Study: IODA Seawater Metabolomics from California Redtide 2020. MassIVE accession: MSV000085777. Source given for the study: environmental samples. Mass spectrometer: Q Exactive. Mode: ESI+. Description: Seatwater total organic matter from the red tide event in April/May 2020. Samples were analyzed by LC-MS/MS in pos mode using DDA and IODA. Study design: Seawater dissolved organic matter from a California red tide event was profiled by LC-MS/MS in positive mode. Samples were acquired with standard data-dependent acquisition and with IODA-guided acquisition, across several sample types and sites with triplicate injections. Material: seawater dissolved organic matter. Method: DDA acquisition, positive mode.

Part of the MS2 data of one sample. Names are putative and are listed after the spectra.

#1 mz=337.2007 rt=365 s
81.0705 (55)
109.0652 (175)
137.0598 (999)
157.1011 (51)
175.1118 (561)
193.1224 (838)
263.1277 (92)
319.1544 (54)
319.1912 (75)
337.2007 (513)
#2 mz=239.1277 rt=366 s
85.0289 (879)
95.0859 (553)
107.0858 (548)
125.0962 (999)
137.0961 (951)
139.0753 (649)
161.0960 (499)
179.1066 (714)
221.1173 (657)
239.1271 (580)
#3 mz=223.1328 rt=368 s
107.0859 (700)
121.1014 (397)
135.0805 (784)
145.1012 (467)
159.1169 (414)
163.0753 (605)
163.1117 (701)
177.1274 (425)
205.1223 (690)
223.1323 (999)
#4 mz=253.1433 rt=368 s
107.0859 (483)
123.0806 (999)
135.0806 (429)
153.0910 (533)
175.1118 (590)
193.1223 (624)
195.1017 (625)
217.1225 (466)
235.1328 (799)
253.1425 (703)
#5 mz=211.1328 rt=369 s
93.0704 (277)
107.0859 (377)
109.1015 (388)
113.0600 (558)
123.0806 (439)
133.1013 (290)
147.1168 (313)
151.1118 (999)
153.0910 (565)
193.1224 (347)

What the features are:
1 (337.2007): Best ion formula, uncertain: C19H29O5+. Confidence 0.80.
Peaks: 81.0705: C6H9+; 109.0652: C7H9O+; 137.0598: C8H9O2+; 157.1011: C12H13+; 175.1118: C12H15O+; 193.1224: C12H17O2+; 263.1277: C15H19O4+ (loss of C4H10O); 319.1912: C19H27O4+ (loss of H2O); 337.2007: C19H29O5+ (precursor)
2 (239.1277): Ion C13H19O4+, likely [M+H]+ of C13H18O4; structure open.
Peaks: 85.0289: C4H5O2+; 95.0859: C7H11+; 107.0858: C8H11+; 125.0962: C8H13O+; 137.0961: C9H13O+; 139.0753: C8H11O2+; 161.0960: C11H13O+ (loss of C2H6O3); 179.1066: C11H15O2+ (loss of C2H4O2); 221.1173: C13H17O3+ (loss of H2O); 239.1271: C13H19O4+ (precursor)
3 (223.1328): Composition C13H19O3+; not identified further. Confidence 1.00.
Peaks: 107.0859: C8H11+; 159.1169: C12H15+ (loss of CH2O2 + H2O); 163.0753: C10H11O2+ (loss of C3H8O); 163.1117: C11H15O+ (loss of C2H4O2); 177.1274: C12H17O+ (loss of CH2O2); 205.1223: C13H17O2+ (loss of H2O); 223.1323: C13H19O3+ (precursor)
4 (253.1433): Composition C14H21O4+; not identified further.
Peaks: 107.0859: C8H11+; 153.0910: C9H13O2+; 175.1118: C12H15O+ (loss of C2H6O3); 193.1223: C12H17O2+ (loss of C2H4O2); 195.1017: C11H15O3+ (loss of C3H6O); 217.1225: C14H17O2+ (loss of 2 H2O); 235.1328: C14H19O3+ (loss of H2O); 253.1425: C14H21O4+ (precursor)
5 (211.1328): Composition C12H19O3+; not identified further. Confidence 1.00.
Peaks: 93.0704: C7H9+; 107.0859: C8H11+; 109.1015: C8H13+; 113.0600: C6H9O2+ (loss of C6H10O); 147.1168: C11H15+ (loss of CH2O2 + H2O); 151.1118: C10H15O+ (loss of C2H4O2); 153.0910: C9H13O2+ (loss of C3H6O); 193.1224: C12H17O2+ (loss of H2O)
